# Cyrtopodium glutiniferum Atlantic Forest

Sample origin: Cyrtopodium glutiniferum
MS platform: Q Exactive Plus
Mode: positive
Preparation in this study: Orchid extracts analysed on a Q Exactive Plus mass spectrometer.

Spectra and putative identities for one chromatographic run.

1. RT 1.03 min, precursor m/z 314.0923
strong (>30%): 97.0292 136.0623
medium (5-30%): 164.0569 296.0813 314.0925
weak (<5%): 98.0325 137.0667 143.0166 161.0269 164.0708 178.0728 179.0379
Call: [M+H]+ of C11H15N5O4S. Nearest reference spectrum 5'-Deoxy-5'-(methylsulfinyl)adenosine, CS(=O)CC1OC(n2cnc3c(N)ncnc32)C(O)C1O; the fit is partial, so an isomer is as likely. Compound class: 5'-deoxyribonucleosides.
Peak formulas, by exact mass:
97.0292: C5H5O2+
136.0623: C5H6N5+
143.0166: C6H7O2S+
164.0569: C6H6N5O+
178.0728: C7H8N5O+
314.0925: C11H16N5O4S+ (precursor)

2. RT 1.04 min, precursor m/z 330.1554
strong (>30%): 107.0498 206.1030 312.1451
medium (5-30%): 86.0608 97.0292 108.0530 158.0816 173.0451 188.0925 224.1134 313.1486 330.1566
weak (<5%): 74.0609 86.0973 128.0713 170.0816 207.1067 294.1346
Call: Likely formula C15H23NO7 ([M+H]+, ion C15H24NO7+).
Peak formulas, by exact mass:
86.0608: C4H8NO+
97.0292: C5H5O2+
107.0498: C7H7O+
158.0816: C7H12NO3+
173.0451: C7H9O5+
188.0925: C8H14NO4+
206.1030: C8H16NO5+
224.1134: C8H18NO6+
294.1346: C15H20NO5+
312.1451: C15H22NO6+
330.1566: C15H24NO7+ (precursor)

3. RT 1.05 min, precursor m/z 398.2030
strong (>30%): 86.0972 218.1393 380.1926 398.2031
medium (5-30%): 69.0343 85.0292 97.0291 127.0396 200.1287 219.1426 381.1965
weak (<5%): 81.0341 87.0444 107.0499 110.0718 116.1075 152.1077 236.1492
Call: Likely formula C16H31NO10 ([M+H]+, ion C16H32NO10+). Class: Organooxygen compounds.
Peak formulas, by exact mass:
69.0343: C4H5O+
85.0292: C4H5O2+
86.0972: C5H12N+
97.0291: C5H5O2+
107.0499: C7H7O+
127.0396: C6H7O3+
152.1077: C9H14NO+
200.1287: C10H18NO3+
218.1393: C10H20NO4+
380.1926: C16H30NO9+
398.2031: C16H32NO10+ (precursor)

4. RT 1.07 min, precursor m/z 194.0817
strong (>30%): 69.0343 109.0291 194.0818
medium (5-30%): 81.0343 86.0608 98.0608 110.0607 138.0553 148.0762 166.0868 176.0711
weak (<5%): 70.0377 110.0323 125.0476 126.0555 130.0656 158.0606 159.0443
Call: The ion is C10H12NO3+. May be an in-source fragment.
Peak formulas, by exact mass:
69.0343: C4H5O+
81.0343: C5H5O+
86.0608: C4H8NO+
98.0608: C5H8NO+
109.0291: C6H5O2+
110.0607: C6H8NO+
126.0555: C6H8NO2+
130.0656: C9H8N+
138.0553: C7H8NO2+
148.0762: C9H10NO+
158.0606: C10H8NO+
159.0443: C10H7O2+
166.0868: C9H12NO2+
176.0711: C10H10NO2+
194.0818: C10H12NO3+ (precursor)

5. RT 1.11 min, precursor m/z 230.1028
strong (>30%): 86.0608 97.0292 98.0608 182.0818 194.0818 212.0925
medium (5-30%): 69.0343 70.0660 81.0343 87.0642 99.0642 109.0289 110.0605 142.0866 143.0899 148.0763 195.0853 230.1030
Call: The ion is C10H16NO5+.
Structure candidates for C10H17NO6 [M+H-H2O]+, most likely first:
1-[(2,3,4,5-tetrahydroxyoxan-2-yl)methyl]pyrrolidin-2-one, O=C1CCCN1CC1(O)OCC(O)C(O)C1O 0.21
O=C1CCCN1CC1(O)OC(CO)C(O)C1O (in silico) 0.08
something else 0.71
Peak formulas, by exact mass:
69.0343: C4H5O+
70.0660: C4H8N+
81.0343: C5H5O+
86.0608: C4H8NO+
97.0292: C5H5O2+
98.0608: C5H8NO+
109.0289: C6H5O2+
110.0605: C6H8NO+
142.0866: C7H12NO2+
148.0763: C9H10NO+
182.0818: C9H12NO3+
194.0818: C10H12NO3+
212.0925: C10H14NO4+
230.1030: C10H16NO5+ (precursor)

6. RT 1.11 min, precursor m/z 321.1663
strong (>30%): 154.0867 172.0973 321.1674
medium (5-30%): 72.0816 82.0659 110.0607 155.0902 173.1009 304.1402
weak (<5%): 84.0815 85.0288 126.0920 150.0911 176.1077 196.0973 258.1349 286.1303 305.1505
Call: The ion is C13H25N2O7+.
Peak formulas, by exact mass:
72.0816: C4H10N+
82.0659: C5H8N+
84.0815: C5H10N+
110.0607: C6H8NO+
126.0920: C7H12NO+
154.0867: C8H12NO2+
172.0973: C8H14NO3+
176.1077: C11H14NO+
304.1402: C13H22NO7+
321.1674: C13H25N2O7+ (precursor)

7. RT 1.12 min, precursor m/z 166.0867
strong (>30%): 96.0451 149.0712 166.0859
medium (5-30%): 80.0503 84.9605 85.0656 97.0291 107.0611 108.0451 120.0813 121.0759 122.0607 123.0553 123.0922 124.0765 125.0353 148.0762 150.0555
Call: The ion is C9H12NO2+.
Peak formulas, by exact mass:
80.0503: C5H6N+
85.0656: C5H9O+
96.0451: C5H6NO+
97.0291: C5H5O2+
108.0451: C6H6NO+
120.0813: C8H10N+
122.0607: C7H8NO+
124.0765: C7H10NO+
148.0762: C9H10NO+
150.0555: C8H8NO2+
166.0859: C9H12NO2+ (precursor)

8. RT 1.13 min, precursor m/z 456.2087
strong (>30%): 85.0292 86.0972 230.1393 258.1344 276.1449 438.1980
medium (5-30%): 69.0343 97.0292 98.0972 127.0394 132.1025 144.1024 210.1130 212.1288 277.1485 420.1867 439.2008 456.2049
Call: Likely formula C18H33NO12 ([M+H]+, ion C18H34NO12+).
Structure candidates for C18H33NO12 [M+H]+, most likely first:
CC(C)CC(NCC1(O)OCC(O)C(OC2OC(CO)C(O)C(O)C2O)C1O)C(=O)O 0.23
CC(C)CC(NCC1(O)OC(CO)C(OC2OC(CO)C(O)C(O)C2O)C1O)C(=O)O 0.13
something else 0.64
Peak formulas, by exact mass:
69.0343: C4H5O+
85.0292: C4H5O2+
86.0972: C5H12N+
97.0292: C5H5O2+
98.0972: C6H12N+
127.0394: C6H7O3+
132.1025: C6H14NO2+
144.1024: C7H14NO2+
210.1130: C11H16NO3+
212.1288: C11H18NO3+
230.1393: C11H20NO4+
258.1344: C12H20NO5+
276.1449: C12H22NO6+
456.2049: C18H34NO12+ (precursor)

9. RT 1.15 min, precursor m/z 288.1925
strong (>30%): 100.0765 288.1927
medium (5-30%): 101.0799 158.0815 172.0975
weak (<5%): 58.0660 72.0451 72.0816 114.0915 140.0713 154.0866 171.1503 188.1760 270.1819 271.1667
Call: The ion is C13H26N3O4+.
Peak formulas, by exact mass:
72.0451: C3H6NO+
100.0765: C5H10NO+
158.0815: C7H12NO3+
172.0975: C8H14NO3+
288.1927: C13H26N3O4+ (precursor)

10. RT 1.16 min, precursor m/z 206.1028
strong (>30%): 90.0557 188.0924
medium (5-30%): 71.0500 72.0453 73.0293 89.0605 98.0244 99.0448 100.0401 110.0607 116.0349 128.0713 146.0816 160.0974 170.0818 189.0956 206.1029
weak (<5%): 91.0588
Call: The ion is C8H16NO5+. Class: Carboxylic acids and derivatives.
Peak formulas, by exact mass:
71.0500: C4H7O+
72.0453: C3H6NO+
73.0293: C3H5O2+
89.0605: C4H9O2+
90.0557: C3H8NO2+
98.0244: C4H4NO2+
99.0448: C5H7O2+
100.0401: C4H6NO2+
110.0607: C6H8NO+
116.0349: C4H6NO3+
128.0713: C6H10NO2+
146.0816: C6H12NO3+
160.0974: C7H14NO3+
170.0818: C8H12NO3+
188.0924: C8H14NO4+
206.1029: C8H16NO5+ (precursor)

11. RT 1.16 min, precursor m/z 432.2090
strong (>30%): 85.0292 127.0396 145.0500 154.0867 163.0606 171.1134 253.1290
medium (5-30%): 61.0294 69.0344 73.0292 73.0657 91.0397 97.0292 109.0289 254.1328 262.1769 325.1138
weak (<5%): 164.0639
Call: The ion is C16H34NO12+.
Peak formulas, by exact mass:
61.0294: C2H5O2+
69.0344: C4H5O+
73.0292: C3H5O2+
73.0657: C4H9O+
85.0292: C4H5O2+
91.0397: C3H7O3+
97.0292: C5H5O2+
109.0289: C6H5O2+
127.0396: C6H7O3+
145.0500: C6H9O4+
154.0867: C8H12NO2+
163.0606: C6H11O5+
253.1290: C10H21O7+

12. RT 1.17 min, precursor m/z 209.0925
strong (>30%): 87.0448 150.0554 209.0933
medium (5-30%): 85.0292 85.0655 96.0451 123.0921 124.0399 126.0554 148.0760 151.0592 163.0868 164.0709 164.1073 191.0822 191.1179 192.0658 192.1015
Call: The ion is C10H13N2O3+.
Peak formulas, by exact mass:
85.0292: C4H5O2+
85.0655: C5H9O+
87.0448: C4H7O2+
96.0451: C5H6NO+
123.0921: C7H11N2+
124.0399: C6H6NO2+
126.0554: C6H8NO2+
148.0760: C9H10NO+
150.0554: C8H8NO2+
163.0868: C9H11N2O+
164.0709: C9H10NO2+
191.0822: C10H11N2O2+
192.0658: C10H10NO3+
209.0933: C10H13N2O3+ (precursor)

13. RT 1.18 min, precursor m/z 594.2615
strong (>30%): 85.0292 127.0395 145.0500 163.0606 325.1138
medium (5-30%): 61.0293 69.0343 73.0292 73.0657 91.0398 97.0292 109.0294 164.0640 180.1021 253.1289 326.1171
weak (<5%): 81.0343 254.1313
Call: Likely formula C22H40O17 ([M+NH4]+, ion C22H44NO17+).
Peak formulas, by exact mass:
61.0293: C2H5O2+
69.0343: C4H5O+
73.0292: C3H5O2+
73.0657: C4H9O+
81.0343: C5H5O+
85.0292: C4H5O2+
91.0398: C3H7O3+
97.0292: C5H5O2+
109.0294: C6H5O2+
127.0395: C6H7O3+
145.0500: C6H9O4+
163.0606: C6H11O5+
180.1021: C10H14NO2+
253.1289: C10H21O7+
325.1138: C12H21O10+

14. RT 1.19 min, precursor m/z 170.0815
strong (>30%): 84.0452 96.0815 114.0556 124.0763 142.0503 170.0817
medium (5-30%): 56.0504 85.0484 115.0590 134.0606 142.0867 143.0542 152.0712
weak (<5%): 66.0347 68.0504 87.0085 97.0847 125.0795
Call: The ion is C8H12NO3+. May be an in-source fragment.
Peak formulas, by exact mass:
56.0504: C3H6N+
66.0347: C4H4N+
68.0504: C4H6N+
84.0452: C4H6NO+
96.0815: C6H10N+
114.0556: C5H8NO2+
124.0763: C7H10NO+
134.0606: C8H8NO+
142.0503: C6H8NO3+
142.0867: C7H12NO2+
152.0712: C8H10NO2+
170.0817: C8H12NO3+ (precursor)

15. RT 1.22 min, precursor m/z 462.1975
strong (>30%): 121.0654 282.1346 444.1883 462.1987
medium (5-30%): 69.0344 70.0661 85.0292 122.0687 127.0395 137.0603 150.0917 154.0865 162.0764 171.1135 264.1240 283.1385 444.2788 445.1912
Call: Likely formula C20H31NO11 ([M+H]+, ion C20H32NO11+).
Structure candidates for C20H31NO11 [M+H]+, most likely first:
OCC1OC(OC2C(O)COC(O)(CNCCc3ccc(O)cc3)C2O)C(O)C(O)C1O (in silico) 0.06
OCC1OC(OC2C(CO)OC(O)(CNCCc3ccc(O)cc3)C2O)C(O)C(O)C1O (in silico) 0.04
something else 0.90
Peak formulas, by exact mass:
69.0344: C4H5O+
70.0661: C4H8N+
85.0292: C4H5O2+
121.0654: C8H9O+
127.0395: C6H7O3+
137.0603: C8H9O2+
150.0917: C9H12NO+
154.0865: C8H12NO2+
162.0764: C6H12NO4+
264.1240: C14H18NO4+
282.1346: C14H20NO5+
444.1883: C20H30NO10+
462.1987: C20H32NO11+ (precursor)

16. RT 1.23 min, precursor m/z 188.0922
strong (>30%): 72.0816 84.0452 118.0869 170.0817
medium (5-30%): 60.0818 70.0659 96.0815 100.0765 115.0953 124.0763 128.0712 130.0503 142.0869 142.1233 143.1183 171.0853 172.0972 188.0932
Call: The ion is C8H14NO4+. Class: Carboxylic acids and derivatives.
Peak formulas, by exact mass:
60.0818: C3H10N+
70.0659: C4H8N+
72.0816: C4H10N+
84.0452: C4H6NO+
96.0815: C6H10N+
100.0765: C5H10NO+
118.0869: C5H12NO2+
124.0763: C7H10NO+
128.0712: C6H10NO2+
130.0503: C5H8NO3+
142.0869: C7H12NO2+
170.0817: C8H12NO3+
188.0932: C8H14NO4+ (precursor)

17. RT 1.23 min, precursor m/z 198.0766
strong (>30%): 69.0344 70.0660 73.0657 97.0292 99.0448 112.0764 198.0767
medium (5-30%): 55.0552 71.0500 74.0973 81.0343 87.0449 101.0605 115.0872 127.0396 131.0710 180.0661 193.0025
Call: The ion is C9H12NO4+.
Peak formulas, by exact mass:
55.0552: C4H7+
69.0344: C4H5O+
70.0660: C4H8N+
71.0500: C4H7O+
73.0657: C4H9O+
81.0343: C5H5O+
87.0449: C4H7O2+
97.0292: C5H5O2+
99.0448: C5H7O2+
101.0605: C5H9O2+
112.0764: C6H10NO+
127.0396: C6H7O3+
131.0710: C6H11O3+
180.0661: C9H10NO3+
198.0767: C9H12NO4+ (precursor)

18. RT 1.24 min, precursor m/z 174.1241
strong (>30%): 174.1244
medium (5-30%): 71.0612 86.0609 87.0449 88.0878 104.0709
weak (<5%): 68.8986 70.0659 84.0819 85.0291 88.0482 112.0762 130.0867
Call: Likely formula C7H15N3O2 ([M+H]+, ion C7H16N3O2+).
Structure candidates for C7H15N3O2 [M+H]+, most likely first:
4-[[amino(dimethylamino)methylidene]amino]butanoic acid, CN(C)C(N)=NCCCC(=O)O 0.13
something else 0.87
Peak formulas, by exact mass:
70.0659: C4H8N+
71.0612: C3H7N2+
85.0291: C4H5O2+
86.0609: C4H8NO+
87.0449: C4H7O2+
88.0878: C3H10N3+
104.0709: C4H10NO2+
130.0867: C6H12NO2+
174.1244: C7H16N3O2+ (precursor)

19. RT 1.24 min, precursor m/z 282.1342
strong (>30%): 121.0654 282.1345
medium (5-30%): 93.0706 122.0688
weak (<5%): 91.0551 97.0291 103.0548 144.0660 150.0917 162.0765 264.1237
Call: The ion is C14H20NO5+.
Peak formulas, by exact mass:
93.0706: C7H9+
121.0654: C8H9O+
150.0917: C9H12NO+
162.0765: C6H12NO4+
282.1345: C14H20NO5+ (precursor)

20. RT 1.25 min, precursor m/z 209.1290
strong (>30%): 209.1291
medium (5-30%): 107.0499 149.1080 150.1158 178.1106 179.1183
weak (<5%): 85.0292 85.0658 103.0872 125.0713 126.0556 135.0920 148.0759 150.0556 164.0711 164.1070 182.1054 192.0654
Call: The ion is C11H17N2O2+.
Peak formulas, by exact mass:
85.0292: C4H5O2+
85.0658: C5H9O+
103.0872: C4H11N2O+
107.0499: C7H7O+
125.0713: C6H9N2O+
126.0556: C6H8NO2+
135.0920: C8H11N2+
148.0759: C9H10NO+
149.1080: C9H13N2+
150.0556: C8H8NO2+
150.1158: C9H14N2+•
164.0711: C9H10NO2+
164.1070: C10H14NO+
178.1106: C10H14N2O+•
179.1183: C10H15N2O+
182.1054: C9H14N2O2+•
209.1291: C11H17N2O2+ (precursor)

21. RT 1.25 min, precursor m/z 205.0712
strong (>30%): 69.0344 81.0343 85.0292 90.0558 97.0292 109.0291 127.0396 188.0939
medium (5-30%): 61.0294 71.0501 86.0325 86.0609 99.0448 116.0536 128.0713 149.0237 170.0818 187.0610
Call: The ion is C8H13O6+.
Peak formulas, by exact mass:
61.0294: C2H5O2+
69.0344: C4H5O+
71.0501: C4H7O+
81.0343: C5H5O+
85.0292: C4H5O2+
97.0292: C5H5O2+
99.0448: C5H7O2+
109.0291: C6H5O2+
127.0396: C6H7O3+
187.0610: C8H11O5+

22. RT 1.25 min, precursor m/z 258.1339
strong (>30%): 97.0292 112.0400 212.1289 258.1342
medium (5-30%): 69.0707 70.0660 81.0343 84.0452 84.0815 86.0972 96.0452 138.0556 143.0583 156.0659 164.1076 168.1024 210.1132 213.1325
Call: The ion is C12H20NO5+. Class: Carboxylic acids and derivatives.
Peak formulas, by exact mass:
69.0707: C5H9+
70.0660: C4H8N+
81.0343: C5H5O+
84.0452: C4H6NO+
84.0815: C5H10N+
86.0972: C5H12N+
96.0452: C5H6NO+
97.0292: C5H5O2+
112.0400: C5H6NO2+
138.0556: C7H8NO2+
156.0659: C7H10NO3+
164.1076: C10H14NO+
168.1024: C9H14NO2+
210.1132: C11H16NO3+
212.1289: C11H18NO3+
258.1342: C12H20NO5+ (precursor)

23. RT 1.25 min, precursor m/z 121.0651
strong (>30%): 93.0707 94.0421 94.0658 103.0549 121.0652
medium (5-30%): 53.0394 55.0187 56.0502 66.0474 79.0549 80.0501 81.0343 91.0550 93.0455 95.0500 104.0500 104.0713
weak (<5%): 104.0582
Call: The ion is C8H9O+.
Peak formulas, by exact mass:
53.0394: C4H5+
55.0187: C3H3O+
79.0549: C6H7+
81.0343: C5H5O+
91.0550: C7H7+
93.0707: C7H9+
94.0421: C6H6O+•
95.0500: C6H7O+
103.0549: C8H7+
121.0652: C8H9O+ (precursor)

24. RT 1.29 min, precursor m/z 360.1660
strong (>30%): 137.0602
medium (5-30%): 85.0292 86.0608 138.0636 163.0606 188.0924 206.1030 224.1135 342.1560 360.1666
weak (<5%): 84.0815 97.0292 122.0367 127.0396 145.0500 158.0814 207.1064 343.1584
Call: The ion is C16H26NO8+.
Peak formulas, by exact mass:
85.0292: C4H5O2+
86.0608: C4H8NO+
97.0292: C5H5O2+
127.0396: C6H7O3+
137.0602: C8H9O2+
145.0500: C6H9O4+
163.0606: C6H11O5+
188.0924: C8H14NO4+
206.1030: C8H16NO5+
224.1135: C8H18NO6+
342.1560: C16H24NO7+
360.1666: C16H26NO8+ (precursor)

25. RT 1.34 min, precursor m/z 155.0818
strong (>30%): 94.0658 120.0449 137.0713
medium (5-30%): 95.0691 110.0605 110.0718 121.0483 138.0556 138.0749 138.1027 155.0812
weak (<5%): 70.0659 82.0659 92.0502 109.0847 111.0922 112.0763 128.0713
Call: Likely formula C7H10N2O2 ([M+H]+, ion C7H11N2O2+).
Peak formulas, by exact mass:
94.0658: C6H8N+
110.0605: C6H8NO+
120.0449: C7H6NO+
137.0713: C7H9N2O+
138.0556: C7H8NO2+
155.0812: C7H11N2O2+ (precursor)

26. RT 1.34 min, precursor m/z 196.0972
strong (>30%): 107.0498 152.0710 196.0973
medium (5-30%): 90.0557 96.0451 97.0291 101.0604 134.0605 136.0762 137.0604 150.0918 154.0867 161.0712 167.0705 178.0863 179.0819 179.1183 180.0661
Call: The ion is C10H14NO3+.
Peak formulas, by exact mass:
90.0557: C3H8NO2+
96.0451: C5H6NO+
97.0291: C5H5O2+
101.0604: C5H9O2+
107.0498: C7H7O+
134.0605: C8H8NO+
136.0762: C8H10NO+
137.0604: C8H9O2+
150.0918: C9H12NO+
152.0710: C8H10NO2+
154.0867: C8H12NO2+
167.0705: C9H11O3+
178.0863: C10H12NO2+
180.0661: C9H10NO3+
196.0973: C10H14NO3+ (precursor)

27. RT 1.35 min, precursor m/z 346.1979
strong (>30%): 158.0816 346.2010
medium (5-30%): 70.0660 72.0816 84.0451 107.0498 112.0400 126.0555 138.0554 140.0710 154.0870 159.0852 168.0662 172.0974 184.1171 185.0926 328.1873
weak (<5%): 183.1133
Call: Likely formula C15H27N3O6 ([M+H]+, ion C15H28N3O6+). Class: Carboxylic acids and derivatives.
Peak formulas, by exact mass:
70.0660: C4H8N+
72.0816: C4H10N+
84.0451: C4H6NO+
107.0498: C7H7O+
112.0400: C5H6NO2+
126.0555: C6H8NO2+
138.0554: C7H8NO2+
140.0710: C7H10NO2+
154.0870: C8H12NO2+
158.0816: C7H12NO3+
168.0662: C8H10NO3+
172.0974: C8H14NO3+
183.1133: C9H15N2O2+
185.0926: C8H13N2O3+
346.2010: C15H28N3O6+ (precursor)

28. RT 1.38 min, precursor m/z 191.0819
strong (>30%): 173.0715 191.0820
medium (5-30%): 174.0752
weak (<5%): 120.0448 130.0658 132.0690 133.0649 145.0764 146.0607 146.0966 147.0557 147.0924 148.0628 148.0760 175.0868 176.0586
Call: Likely formula C10H10N2O2 ([M+H]+, ion C10H11N2O2+).
Structure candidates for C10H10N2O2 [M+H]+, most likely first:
2-[(1S)-1-hydroxyethyl]-1H-quinazolin-4-one, CC(O)c1nc(O)c2ccccc2n1 0.20
something else 0.80
Peak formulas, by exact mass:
146.0607: C9H8NO+
147.0557: C8H7N2O+
173.0715: C10H9N2O+
191.0820: C10H11N2O2+ (precursor)

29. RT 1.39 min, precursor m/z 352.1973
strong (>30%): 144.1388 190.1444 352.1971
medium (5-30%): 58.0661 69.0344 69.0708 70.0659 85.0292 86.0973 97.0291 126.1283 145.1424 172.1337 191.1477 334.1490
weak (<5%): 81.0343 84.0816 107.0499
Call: Likely formula C15H29NO8 ([M+H]+, ion C15H30NO8+).
Peak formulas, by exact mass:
58.0661: C3H8N+
69.0344: C4H5O+
69.0708: C5H9+
70.0659: C4H8N+
81.0343: C5H5O+
84.0816: C5H10N+
85.0292: C4H5O2+
86.0973: C5H12N+
97.0291: C5H5O2+
107.0499: C7H7O+
126.1283: C8H16N+
144.1388: C8H18NO+
172.1337: C9H18NO2+
190.1444: C9H20NO3+
352.1971: C15H30NO8+ (precursor)
